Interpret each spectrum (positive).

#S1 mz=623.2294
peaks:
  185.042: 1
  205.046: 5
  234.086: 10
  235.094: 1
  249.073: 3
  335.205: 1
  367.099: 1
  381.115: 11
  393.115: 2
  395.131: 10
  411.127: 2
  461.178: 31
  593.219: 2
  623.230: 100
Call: Ion C28H40NaO14+, likely [M+Na]+ of C28H40O14; structure open. Class: Lignan glycosides. (p = 0.99). Elutes at 251 s.
Ranked candidates for C28H40O14 [M+Na]+: 0.16 COc1cc(CCCO)cc(OC)c1OC(CO)C(O)c1cc(OC)c(OC2OC(CO)C(O)C(O)C2O)c(OC)c1 (in silico); 0.84 not listed
Peak formulas, by exact mass: 205.046: C9H10NaO4+; 234.086: C11H15NaO4+•; 249.073: C11H14NaO5+; 381.115: C16H22NaO9+; 393.115: C17H22NaO9+; 395.131: C17H24NaO9+; 461.178: C22H30NaO9+ loss of C6H10O5; 593.219: C27H38NaO13+ loss of CH2O; 623.230: precursor

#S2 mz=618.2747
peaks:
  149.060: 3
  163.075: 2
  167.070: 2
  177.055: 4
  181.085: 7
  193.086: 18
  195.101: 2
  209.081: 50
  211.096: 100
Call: Ion C28H44NO14+, likely [M+NH4]+ of C28H40O14; structure open. (p = 1.00). Elutes at 253 s.
Ranked candidates for C28H40O14 [M+NH4]+: 0.06 COc1cc(C(OC2OC(CO)C(O)C(O)C2O)C(CO)Oc2c(OC)cc(CCCO)cc2OC)cc(OC)c1O (in silico); 0.04 COc1cc(CCCO)cc(OC)c1OC(CO)C(O)c1cc(OC)c(OC2OC(CO)C(O)C(O)C2O)c(OC)c1 (in silico); 0.03 COc1cc(C(O)C(COC2OC(CO)C(O)C(O)C2O)Oc2c(OC)cc(CCCO)cc2OC)cc(OC)c1O (in silico); 0.87 not listed
Peak formulas, by exact mass: 177.055: C10H9O3+; 181.085: C10H13O3+; 193.086: C11H13O3+; 209.081: C11H13O4+; 211.096: C11H15O4+

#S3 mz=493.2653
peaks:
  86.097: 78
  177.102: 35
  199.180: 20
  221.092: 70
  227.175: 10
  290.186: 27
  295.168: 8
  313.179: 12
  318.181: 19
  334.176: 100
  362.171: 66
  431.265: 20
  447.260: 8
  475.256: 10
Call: Ion C24H37N4O7+, likely [M+H]+ of C24H36N4O7; structure open. Class: Carboxylic acids and derivatives. (p = 0.99). Elutes at 253 s.
Peak formulas, by exact mass: 86.097: C5H12N+; 177.102: C10H13N2O+; 199.180: C11H23N2O+; 221.092: C11H13N2O3+; 227.175: C12H23N2O2+; 290.186: C16H24N3O2+; 318.181: C17H24N3O3+ loss of C7H13NO4; 334.176: C17H24N3O4+ loss of C7H13NO3; 362.171: C18H24N3O5+ loss of C6H13NO2; 431.265: C23H35N4O4+ loss of CH2O3; 447.260: C23H35N4O5+ loss of CH2O2; 475.256: C24H35N4O6+ loss of H2O

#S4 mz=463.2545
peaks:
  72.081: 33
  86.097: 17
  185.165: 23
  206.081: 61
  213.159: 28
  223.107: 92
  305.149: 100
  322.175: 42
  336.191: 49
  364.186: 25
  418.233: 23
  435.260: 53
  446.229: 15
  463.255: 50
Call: Ion C23H35N4O6+, likely [M+H]+ of C23H34N4O6; structure open. (p = 0.99). Elutes at 254 s.
Peak formulas, by exact mass: 72.081: C4H10N+; 86.097: C5H12N+; 185.165: C10H21N2O+; 206.081: C11H12NO3+; 213.159: C11H21N2O2+; 223.107: C11H15N2O3+; 305.149: C16H21N2O4+ loss of C7H14N2O2; 322.175: C16H24N3O4+ loss of C7H11NO2; 336.191: C17H26N3O4+ loss of C6H9NO2; 364.186: C18H26N3O5+ loss of C5H9NO; 418.233: C22H32N3O5+ loss of CH3NO; 435.260: C22H35N4O5+ loss of CO; 446.229: C23H32N3O6+ loss of NH3; 463.255: precursor

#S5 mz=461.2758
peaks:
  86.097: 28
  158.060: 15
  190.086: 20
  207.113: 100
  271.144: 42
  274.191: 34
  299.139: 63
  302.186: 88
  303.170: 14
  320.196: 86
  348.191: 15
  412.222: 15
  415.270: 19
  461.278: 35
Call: Composition C24H37N4O5+; not identified further. (p = 1.00). Elutes at 254 s.
Peak formulas, by exact mass: 86.097: C5H12N+; 158.060: C10H8NO+; 190.086: C11H12NO2+; 207.113: C11H15N2O2+; 271.144: C16H19N2O2+ loss of C8H18N2O3; 274.191: C16H24N3O+ loss of C8H13NO4; 299.139: C17H19N2O3+ loss of C7H18N2O2; 302.186: C17H24N3O2+ loss of C7H13NO3; 303.170: C17H23N2O3+ loss of C7H14N2O2; 320.196: C17H26N3O3+ loss of C7H11NO2; 348.191: C18H26N3O4+ loss of C6H11NO; 412.222: C23H30N3O4+ loss of CH7NO; 415.270: C23H35N4O3+ loss of CH2O2; 461.278: precursor

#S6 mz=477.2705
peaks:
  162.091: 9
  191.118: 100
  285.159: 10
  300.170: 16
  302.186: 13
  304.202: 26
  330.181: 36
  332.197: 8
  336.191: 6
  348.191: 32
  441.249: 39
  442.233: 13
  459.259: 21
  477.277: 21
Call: Ion C24H37N4O6+, likely [M+H]+ of C24H36N4O6; structure open. (p = 0.98). Elutes at 254 s.
Peak formulas, by exact mass: 162.091: C10H12NO+; 191.118: C11H15N2O+; 285.159: C17H21N2O2+ loss of C7H16N2O4; 300.170: C17H22N3O2+ loss of C7H15NO4; 302.186: C17H24N3O2+ loss of C7H13NO4; 304.202: C17H26N3O2+ loss of C7H11NO4; 330.181: C18H24N3O3+ loss of C6H13NO3; 332.197: C18H26N3O3+ loss of C6H11NO3; 336.191: C17H26N3O4+ loss of C7H11NO2; 348.191: C18H26N3O4+ loss of C6H11NO2; 441.249: C24H33N4O4+ loss of 2 H2O; 442.233: C24H32N3O5+ loss of H2O + NH3; 459.259: C24H35N4O5+ loss of H2O

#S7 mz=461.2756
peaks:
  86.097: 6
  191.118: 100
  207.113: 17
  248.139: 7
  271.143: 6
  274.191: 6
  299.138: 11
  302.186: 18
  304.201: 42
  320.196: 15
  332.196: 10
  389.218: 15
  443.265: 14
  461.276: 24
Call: Composition C24H37N4O5+; not identified further. Class: Polypeptides. (p = 1.00). Elutes at 255 s.
Peak formulas, by exact mass: 86.097: C5H12N+; 191.118: C11H15N2O+; 207.113: C11H15N2O2+; 248.139: C13H18N3O2+; 271.143: C16H19N2O2+ loss of C8H18N2O3; 274.191: C16H24N3O+ loss of C8H13NO4; 299.138: C17H19N2O3+ loss of C7H18N2O2; 302.186: C17H24N3O2+ loss of C7H13NO3; 304.201: C17H26N3O2+ loss of C7H11NO3; 320.196: C17H26N3O3+ loss of C7H11NO2; 332.196: C18H26N3O3+ loss of C6H11NO2; 389.218: C20H29N4O4+ loss of C4H8O; 443.265: C24H35N4O4+ loss of H2O; 461.276: precursor

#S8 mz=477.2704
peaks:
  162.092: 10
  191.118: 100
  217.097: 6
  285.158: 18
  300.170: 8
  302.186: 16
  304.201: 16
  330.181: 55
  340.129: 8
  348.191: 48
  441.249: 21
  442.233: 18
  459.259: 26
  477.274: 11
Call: Ion C24H37N4O6+, likely [M+H]+ of C24H36N4O6; structure open. Class: Polypeptides. (p = 0.98). Elutes at 255 s.
Peak formulas, by exact mass: 162.092: C10H12NO+; 191.118: C11H15N2O+; 217.097: C12H13N2O2+; 285.158: C14H23NO5+•; 300.170: C17H22N3O2+ loss of C7H15NO4; 302.186: C17H24N3O2+ loss of C7H13NO4; 304.201: C17H26N3O2+ loss of C7H11NO4; 330.181: C18H24N3O3+ loss of C6H13NO3; 348.191: C18H26N3O4+ loss of C6H11NO2; 441.249: C24H33N4O4+ loss of 2 H2O; 442.233: C24H32N3O5+ loss of H2O + NH3; 459.259: C24H35N4O5+ loss of H2O; 477.274: precursor

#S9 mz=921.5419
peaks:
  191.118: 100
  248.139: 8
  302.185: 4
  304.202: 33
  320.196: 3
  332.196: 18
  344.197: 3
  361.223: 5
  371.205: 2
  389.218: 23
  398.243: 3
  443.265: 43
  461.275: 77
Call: Composition C48H73N8O10+; not identified further. This ion alone may not settle the call. (p = 0.93). Elutes at 257 s.
Peak formulas, by exact mass: 191.118: C11H15N2O+; 248.139: C13H18N3O2+; 304.202: C17H26N3O2+; 332.196: C18H26N3O3+

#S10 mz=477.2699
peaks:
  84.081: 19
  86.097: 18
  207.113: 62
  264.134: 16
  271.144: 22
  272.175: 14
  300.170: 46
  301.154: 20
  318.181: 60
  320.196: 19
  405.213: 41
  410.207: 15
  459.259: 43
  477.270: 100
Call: Ion C24H37N4O6+, likely [M+H]+ of C24H36N4O6; structure open. (p = 0.97). Elutes at 257 s.
Peak formulas, by exact mass: 84.081: C5H10N+; 86.097: C5H12N+; 207.113: C11H15N2O2+; 264.134: C13H18N3O3+; 271.144: C16H19N2O2+; 272.175: C16H22N3O+; 300.170: C17H22N3O2+ loss of C7H15NO4; 301.154: C17H21N2O3+ loss of C7H16N2O3; 318.181: C17H24N3O3+ loss of C7H13NO3; 320.196: C17H26N3O3+ loss of C7H11NO3; 405.213: C20H29N4O5+ loss of C4H8O; 410.207: C23H28N3O4+ loss of CH9NO2; 459.259: C24H35N4O5+ loss of H2O; 477.270: precursor

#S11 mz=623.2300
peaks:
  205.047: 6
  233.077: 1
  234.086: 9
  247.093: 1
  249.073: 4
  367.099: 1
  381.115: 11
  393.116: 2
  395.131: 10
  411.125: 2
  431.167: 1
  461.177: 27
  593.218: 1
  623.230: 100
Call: Ion C28H40NaO14+, likely [M+Na]+ of C28H40O14; structure open. Class: Lignan glycosides. (p = 0.99). Elutes at 259 s.
Ranked candidates for C28H40O14 [M+Na]+: 0.16 COc1cc(CCCO)cc(OC)c1OC(CO)C(O)c1cc(OC)c(OC2OC(CO)C(O)C(O)C2O)c(OC)c1 (in silico); 0.84 not listed
Peak formulas, by exact mass: 205.047: C9H10NaO4+; 234.086: C11H15NaO4+•; 247.093: C12H16NaO4+; 249.073: C11H14NaO5+; 381.115: C16H22NaO9+; 393.116: C17H22NaO9+; 395.131: C17H24NaO9+; 411.125: C17H24NaO10+; 461.177: C22H30NaO9+ loss of C6H10O5; 623.230: precursor

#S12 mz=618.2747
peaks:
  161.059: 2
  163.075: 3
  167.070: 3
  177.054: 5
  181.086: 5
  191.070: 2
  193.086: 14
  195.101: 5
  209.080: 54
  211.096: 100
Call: Ion C28H44NO14+, likely [M+NH4]+ of C28H40O14; structure open. Class: Lignan glycosides. (p = 0.99). Elutes at 259 s.
Ranked candidates for C28H40O14 [M+NH4]+: 0.06 COc1cc(C(OC2OC(CO)C(O)C(O)C2O)C(CO)Oc2c(OC)cc(CCCO)cc2OC)cc(OC)c1O (in silico); 0.04 COc1cc(CCCO)cc(OC)c1OC(CO)C(O)c1cc(OC)c(OC2OC(CO)C(O)C(O)C2O)c(OC)c1 (in silico); 0.03 COc1cc(C(O)C(COC2OC(CO)C(O)C(O)C2O)Oc2c(OC)cc(CCCO)cc2OC)cc(OC)c1O (in silico); 0.87 not listed
Peak formulas, by exact mass: 177.054: C10H9O3+; 181.086: C10H13O3+; 193.086: C11H13O3+; 195.101: C11H15O3+; 209.080: C11H13O4+; 211.096: C11H15O4+

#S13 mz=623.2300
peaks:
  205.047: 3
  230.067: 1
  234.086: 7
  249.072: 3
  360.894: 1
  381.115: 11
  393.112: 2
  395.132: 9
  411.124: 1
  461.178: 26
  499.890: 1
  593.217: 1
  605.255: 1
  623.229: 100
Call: Ion C28H40NaO14+, likely [M+Na]+ of C28H40O14; structure open. Class: Lignan glycosides. (p = 0.99). Elutes at 260 s.
Ranked candidates for C28H40O14 [M+Na]+: 0.16 COc1cc(CCCO)cc(OC)c1OC(CO)C(O)c1cc(OC)c(OC2OC(CO)C(O)C(O)C2O)c(OC)c1 (in silico); 0.84 not listed
Peak formulas, by exact mass: 205.047: C9H10NaO4+; 234.086: C11H15NaO4+•; 381.115: C16H22NaO9+; 395.132: C17H24NaO9+; 411.124: C17H24NaO10+; 461.178: C22H30NaO9+ loss of C6H10O5; 623.229: precursor

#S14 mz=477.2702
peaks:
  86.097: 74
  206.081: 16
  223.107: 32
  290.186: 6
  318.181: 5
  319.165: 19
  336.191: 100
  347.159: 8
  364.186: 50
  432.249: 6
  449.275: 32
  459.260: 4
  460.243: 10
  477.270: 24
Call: Ion C24H37N4O6+, likely [M+H]+ of C24H36N4O6; structure open. (p = 1.00). Elutes at 260 s.
Peak formulas, by exact mass: 86.097: C5H12N+; 206.081: C11H12NO3+; 223.107: C11H15N2O3+; 290.186: C16H24N3O2+ loss of C8H13NO4; 318.181: C17H24N3O3+ loss of C7H13NO3; 319.165: C17H23N2O4+ loss of C7H14N2O2; 336.191: C17H26N3O4+ loss of C7H11NO2; 347.159: C18H23N2O5+ loss of C6H14N2O; 364.186: C18H26N3O5+ loss of C6H11NO; 432.249: C23H34N3O5+ loss of CH3NO; 449.275: C23H37N4O5+ loss of CO; 459.260: C24H35N4O5+ loss of H2O; 460.243: C24H34N3O6+ loss of NH3; 477.270: precursor

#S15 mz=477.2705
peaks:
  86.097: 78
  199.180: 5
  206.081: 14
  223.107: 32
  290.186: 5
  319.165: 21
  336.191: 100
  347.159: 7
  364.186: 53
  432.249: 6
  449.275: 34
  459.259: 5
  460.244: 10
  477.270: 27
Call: Ion C24H37N4O6+, likely [M+H]+ of C24H36N4O6; structure open. Class: Carboxylic acids and derivatives. (p = 1.00). Elutes at 262 s.
Peak formulas, by exact mass: 86.097: C5H12N+; 199.180: C11H23N2O+; 206.081: C11H12NO3+; 223.107: C11H15N2O3+; 290.186: C16H24N3O2+ loss of C8H13NO4; 319.165: C17H23N2O4+ loss of C7H14N2O2; 336.191: C17H26N3O4+ loss of C7H11NO2; 347.159: C18H23N2O5+ loss of C6H14N2O; 364.186: C18H26N3O5+ loss of C6H11NO; 432.249: C23H34N3O5+ loss of CH3NO; 449.275: C23H37N4O5+ loss of CO; 459.259: C24H35N4O5+ loss of H2O; 460.244: C24H34N3O6+ loss of NH3; 477.270: precursor

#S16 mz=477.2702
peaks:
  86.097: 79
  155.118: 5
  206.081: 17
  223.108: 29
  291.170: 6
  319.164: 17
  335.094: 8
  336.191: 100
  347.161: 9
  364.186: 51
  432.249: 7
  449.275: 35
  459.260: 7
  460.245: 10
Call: Ion C24H37N4O6+, likely [M+H]+ of C24H36N4O6; structure open. Class: Carboxylic acids and derivatives. (p = 0.99). Elutes at 263 s.
Peak formulas, by exact mass: 86.097: C5H12N+; 155.118: C8H15N2O+; 206.081: C11H12NO3+; 223.108: C11H15N2O3+; 291.170: C16H23N2O3+ loss of C8H14N2O3; 336.191: C17H26N3O4+ loss of C7H11NO2; 347.161: C18H23N2O5+ loss of C6H14N2O; 364.186: C18H26N3O5+ loss of C6H11NO; 432.249: C23H34N3O5+ loss of CH3NO; 449.275: C23H37N4O5+ loss of CO; 459.260: C24H35N4O5+ loss of H2O; 460.245: C24H34N3O6+ loss of NH3

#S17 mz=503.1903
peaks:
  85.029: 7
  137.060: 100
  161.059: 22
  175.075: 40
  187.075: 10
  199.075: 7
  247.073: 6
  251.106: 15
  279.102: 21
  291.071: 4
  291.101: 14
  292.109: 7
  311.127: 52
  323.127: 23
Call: Composition C26H31O10+; not identified further. (p = 1.00). Elutes at 265 s.
Peak formulas, by exact mass: 85.029: C4H5O2+; 137.060: C8H9O2+; 161.059: C10H9O2+; 175.075: C11H11O2+; 187.075: C12H11O2+; 199.075: C13H11O2+; 251.106: C17H15O2+; 279.102: C18H15O3+; 291.071: C11H15O9+; 291.101: C19H15O3+; 311.127: C19H19O4+ loss of C7H12O6; 323.127: C20H19O4+ loss of C6H12O6

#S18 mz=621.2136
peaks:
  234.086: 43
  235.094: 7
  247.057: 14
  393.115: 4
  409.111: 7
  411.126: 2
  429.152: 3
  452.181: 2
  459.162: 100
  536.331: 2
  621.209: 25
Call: Ion C28H38NaO14+, likely [M+Na]+ of C28H38O14; structure open. (p = 0.99). Elutes at 269 s.
Ranked candidates for C28H38O14 [M+Na]+: 0.13 COc1cc(CCCO)cc(OC)c1OC(CO)C(=O)c1cc(OC)c(OC2OC(CO)C(O)C(O)C2O)c(OC)c1 (in silico); 0.87 not listed
Peak formulas, by exact mass: 234.086: C11H15NaO4+•; 235.094: C11H16NaO4+; 247.057: C11H12NaO5+; 393.115: C17H22NaO9+; 409.111: C17H22NaO10+; 459.162: C22H28NaO9+ loss of C6H10O5; 621.209: precursor

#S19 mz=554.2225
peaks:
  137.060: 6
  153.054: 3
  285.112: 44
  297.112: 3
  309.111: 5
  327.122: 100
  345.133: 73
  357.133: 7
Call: Ion C26H36NO12+, likely [M+NH4]+ of C26H32O12; structure open. (p = 1.00). Elutes at 269 s.
Peak formulas, by exact mass: 137.060: C8H9O2+; 285.112: C17H17O4+; 327.122: C19H19O5+; 345.133: C19H21O6+; 357.133: C20H21O6+ loss of C6H15NO6

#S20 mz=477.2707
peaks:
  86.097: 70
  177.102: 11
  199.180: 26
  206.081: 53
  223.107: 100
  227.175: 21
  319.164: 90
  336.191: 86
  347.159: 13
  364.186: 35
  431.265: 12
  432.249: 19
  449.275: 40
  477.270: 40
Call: Ion C24H37N4O6+, likely [M+H]+ of C24H36N4O6; structure open. Class: Carboxylic acids and derivatives. (p = 1.00). Elutes at 273 s.
Peak formulas, by exact mass: 86.097: C5H12N+; 177.102: C10H13N2O+; 199.180: C11H23N2O+; 206.081: C11H12NO3+; 223.107: C11H15N2O3+; 227.175: C12H23N2O2+; 319.164: C17H23N2O4+ loss of C7H14N2O2; 336.191: C17H26N3O4+ loss of C7H11NO2; 347.159: C18H23N2O5+ loss of C6H14N2O; 364.186: C18H26N3O5+ loss of C6H11NO; 431.265: C23H35N4O4+ loss of CH2O2; 432.249: C23H34N3O5+ loss of CH3NO; 449.275: C23H37N4O5+ loss of CO; 477.270: precursor

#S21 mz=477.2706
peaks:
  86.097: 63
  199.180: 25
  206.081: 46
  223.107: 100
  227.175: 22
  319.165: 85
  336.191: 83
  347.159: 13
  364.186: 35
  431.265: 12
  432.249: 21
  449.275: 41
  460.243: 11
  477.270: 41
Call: Ion C24H37N4O6+, likely [M+H]+ of C24H36N4O6; structure open. Class: Carboxylic acids and derivatives. (p = 1.00). Elutes at 273 s.
Peak formulas, by exact mass: 86.097: C5H12N+; 199.180: C11H23N2O+; 206.081: C11H12NO3+; 223.107: C11H15N2O3+; 227.175: C12H23N2O2+; 319.165: C17H23N2O4+ loss of C7H14N2O2; 336.191: C17H26N3O4+ loss of C7H11NO2; 347.159: C18H23N2O5+ loss of C6H14N2O; 364.186: C18H26N3O5+ loss of C6H11NO; 431.265: C23H35N4O4+ loss of CH2O2; 432.249: C23H34N3O5+ loss of CH3NO; 449.275: C23H37N4O5+ loss of CO; 460.243: C24H34N3O6+ loss of NH3; 477.270: precursor

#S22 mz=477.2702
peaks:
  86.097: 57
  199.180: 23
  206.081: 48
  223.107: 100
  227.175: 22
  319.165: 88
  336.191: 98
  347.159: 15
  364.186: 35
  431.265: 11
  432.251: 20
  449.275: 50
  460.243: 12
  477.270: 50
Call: Ion C24H37N4O6+, likely [M+H]+ of C24H36N4O6; structure open. Class: Carboxylic acids and derivatives. (p = 1.00). Elutes at 275 s.
Peak formulas, by exact mass: 86.097: C5H12N+; 199.180: C11H23N2O+; 206.081: C11H12NO3+; 223.107: C11H15N2O3+; 227.175: C12H23N2O2+; 319.165: C17H23N2O4+ loss of C7H14N2O2; 336.191: C17H26N3O4+ loss of C7H11NO2; 347.159: C18H23N2O5+ loss of C6H14N2O; 364.186: C18H26N3O5+ loss of C6H11NO; 431.265: C23H35N4O4+ loss of CH2O2; 432.251: C23H34N3O5+ loss of CH3NO; 449.275: C23H37N4O5+ loss of CO; 460.243: C24H34N3O6+ loss of NH3; 477.270: precursor

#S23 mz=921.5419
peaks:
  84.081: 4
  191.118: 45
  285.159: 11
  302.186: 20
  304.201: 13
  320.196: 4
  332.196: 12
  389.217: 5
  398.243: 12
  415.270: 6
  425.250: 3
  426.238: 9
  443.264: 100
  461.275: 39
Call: Composition C48H73N8O10+; not identified further. This ion alone may not settle the call. (p = 0.92). Elutes at 276 s.
Peak formulas, by exact mass: 191.118: C11H15N2O+; 285.159: C17H21N2O2+; 302.186: C17H24N3O2+; 304.201: C17H26N3O2+; 332.196: C18H26N3O3+; 426.238: C24H32N3O4+

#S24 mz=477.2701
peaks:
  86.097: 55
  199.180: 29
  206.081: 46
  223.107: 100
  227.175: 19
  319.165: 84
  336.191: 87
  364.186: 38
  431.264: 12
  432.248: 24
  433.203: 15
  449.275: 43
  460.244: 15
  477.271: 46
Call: Ion C24H37N4O6+, likely [M+H]+ of C24H36N4O6; structure open. (p = 0.99). Elutes at 276 s.
Peak formulas, by exact mass: 86.097: C5H12N+; 199.180: C11H23N2O+; 206.081: C11H12NO3+; 223.107: C11H15N2O3+; 227.175: C12H23N2O2+; 319.165: C17H23N2O4+ loss of C7H14N2O2; 336.191: C17H26N3O4+ loss of C7H11NO2; 364.186: C18H26N3O5+ loss of C6H11NO; 431.264: C23H35N4O4+ loss of CH2O2; 432.248: C23H34N3O5+ loss of CH3NO; 449.275: C23H37N4O5+ loss of CO; 460.244: C24H34N3O6+ loss of NH3; 477.271: precursor

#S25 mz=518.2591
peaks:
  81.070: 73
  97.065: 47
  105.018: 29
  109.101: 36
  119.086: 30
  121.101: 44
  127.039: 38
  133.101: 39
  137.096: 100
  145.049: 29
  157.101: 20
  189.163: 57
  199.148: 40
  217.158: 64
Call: Ion C24H40NO11+, likely [M+NH4]+ of C24H36O11; structure open. (p = 1.00). Elutes at 279 s.
Peak formulas, by exact mass: 81.070: C6H9+; 97.065: C6H9O+; 105.018: C3H5O4+; 109.101: C8H13+; 119.086: C9H11+; 121.101: C9H13+; 127.039: C6H7O3+; 133.101: C10H13+; 137.096: C9H13O+; 145.049: C6H9O4+; 157.101: C12H13+; 189.163: C14H21+; 199.148: C15H19+; 217.158: C15H21O+

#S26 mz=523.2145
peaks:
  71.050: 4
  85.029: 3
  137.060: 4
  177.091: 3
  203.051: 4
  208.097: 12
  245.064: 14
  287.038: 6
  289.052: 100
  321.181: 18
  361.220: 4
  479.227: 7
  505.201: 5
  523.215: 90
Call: Ion C24H36NaO11+, likely [M+Na]+ of C24H36O11; structure open. (p = 0.95). Elutes at 281 s.
Peak formulas, by exact mass: 71.050: C4H7O+; 245.064: C8H14NaO7+; 287.038: C9H12NaO9+; 289.052: C9H14NaO9+; 321.181: C20H26NaO2+; 479.227: C23H36NaO9+ loss of CO2; 523.215: precursor

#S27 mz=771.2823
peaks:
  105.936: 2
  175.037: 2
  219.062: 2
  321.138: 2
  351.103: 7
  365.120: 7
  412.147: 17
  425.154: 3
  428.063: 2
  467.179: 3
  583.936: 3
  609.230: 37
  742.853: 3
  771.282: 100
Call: Ion C37H48NaO16+, likely [M+Na]+ of C37H48O16; structure open. (p = 0.97). Elutes at 281 s.
Ranked candidates for C37H48O16 [M+Na]+: 0.13 COc1cc(C(O)C(CO)Oc2c(OC)cc(C3Oc4c(OC)cc(CCCO)cc4C3CO)cc2OC)ccc1OC1OC(CO)C(O)C(O)C1O (in silico); 0.07 COc1cc(CC2COC(c3cc(OC)c(OC(CO)C(O)c4ccc(OC5OC(CO)C(O)C(O)C5O)c(OC)c4)c(OC)c3)C2CO)ccc1O (in silico); 0.80 not listed
Peak formulas, by exact mass: 175.037: C8H8NaO3+; 219.062: C10H12NaO4+; 351.103: C24H15O3+; 365.120: C16H22NaO8+; 412.147: C30H20O2+•; 467.179: C19H31O13+; 609.230: C31H38NaO11+ loss of C6H10O5; 771.282: precursor

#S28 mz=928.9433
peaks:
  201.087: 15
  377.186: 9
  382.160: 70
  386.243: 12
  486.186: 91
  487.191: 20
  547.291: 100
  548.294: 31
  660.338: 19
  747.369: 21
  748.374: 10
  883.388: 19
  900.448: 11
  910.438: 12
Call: Unassigned. Elutes at 283 s.

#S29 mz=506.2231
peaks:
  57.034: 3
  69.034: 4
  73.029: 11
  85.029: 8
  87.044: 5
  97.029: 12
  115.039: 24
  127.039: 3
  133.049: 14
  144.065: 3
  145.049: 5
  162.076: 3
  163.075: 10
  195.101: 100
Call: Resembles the [M+NH4]+ spectrum of Gaultherin (COC(=O)c1ccccc1OC1OC(COC2OCC(O)C(O)C2O)C(O)C(O)C1O, m/z 464.1763); the precursor differs by +C3H6. Formula C22H32O12, [M+NH4]+. The scaffold is a hypothesis. Elutes at 291 s.
Peak formulas, by exact mass: 57.034: C3H5O+; 69.034: C4H5O+; 73.029: C3H5O2+; 85.029: C4H5O2+; 87.044: C4H7O2+; 97.029: C5H5O2+; 115.039: C5H7O3+; 127.039: C6H7O3+; 133.049: C5H9O4+; 145.049: C6H9O4+; 163.075: C10H11O2+; 195.101: C11H15O3+

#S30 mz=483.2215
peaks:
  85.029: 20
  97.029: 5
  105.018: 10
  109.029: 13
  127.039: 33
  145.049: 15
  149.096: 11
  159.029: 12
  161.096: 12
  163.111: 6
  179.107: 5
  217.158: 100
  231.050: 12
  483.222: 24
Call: Composition C24H35O10+; not identified further. (p = 0.99). Elutes at 304 s.
Peak formulas, by exact mass: 85.029: C4H5O2+; 97.029: C5H5O2+; 105.018: C3H5O4+; 109.029: C6H5O2+; 127.039: C6H7O3+; 145.049: C6H9O4+; 149.096: C10H13O+; 159.029: C6H7O5+; 161.096: C11H13O+; 163.111: C11H15O+; 179.107: C11H15O2+; 217.158: C15H21O+; 231.050: C9H11O7+; 483.222: precursor

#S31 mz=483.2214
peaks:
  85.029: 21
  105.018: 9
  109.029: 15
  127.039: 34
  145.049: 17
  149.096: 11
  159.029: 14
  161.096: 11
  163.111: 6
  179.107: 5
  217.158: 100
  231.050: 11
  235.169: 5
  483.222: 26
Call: Composition C24H35O10+; not identified further. (p = 0.99). Elutes at 305 s.
Peak formulas, by exact mass: 85.029: C4H5O2+; 105.018: C3H5O4+; 109.029: C6H5O2+; 127.039: C6H7O3+; 145.049: C6H9O4+; 149.096: C10H13O+; 159.029: C6H7O5+; 161.096: C11H13O+; 163.111: C11H15O+; 179.107: C11H15O2+; 217.158: C15H21O+; 231.050: C9H11O7+; 235.169: C15H23O2+; 483.222: precursor

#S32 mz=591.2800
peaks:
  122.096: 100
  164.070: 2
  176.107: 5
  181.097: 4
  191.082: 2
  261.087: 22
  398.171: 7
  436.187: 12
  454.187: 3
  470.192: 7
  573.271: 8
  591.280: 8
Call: Composition C32H39N4O7+; not identified further. (p = 0.95). Elutes at 308 s.
Peak formulas, by exact mass: 122.096: C8H12N+; 176.107: C11H14NO+; 261.087: C13H13N2O4+; 398.171: C21H24N3O5+ loss of C11H15NO2; 436.187: C24H26N3O5+ loss of C8H13NO2; 470.192: C24H28N3O7+ loss of C8H11N; 573.271: C32H37N4O6+ loss of H2O; 591.280: precursor

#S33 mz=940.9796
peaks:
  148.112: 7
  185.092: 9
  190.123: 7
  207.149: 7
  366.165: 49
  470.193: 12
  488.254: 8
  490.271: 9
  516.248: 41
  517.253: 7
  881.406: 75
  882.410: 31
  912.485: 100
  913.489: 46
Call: Unknown. Elutes at 312 s.

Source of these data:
Species: Selaginella kraussiana
Acquired on: Orbitrap Fusion
Sample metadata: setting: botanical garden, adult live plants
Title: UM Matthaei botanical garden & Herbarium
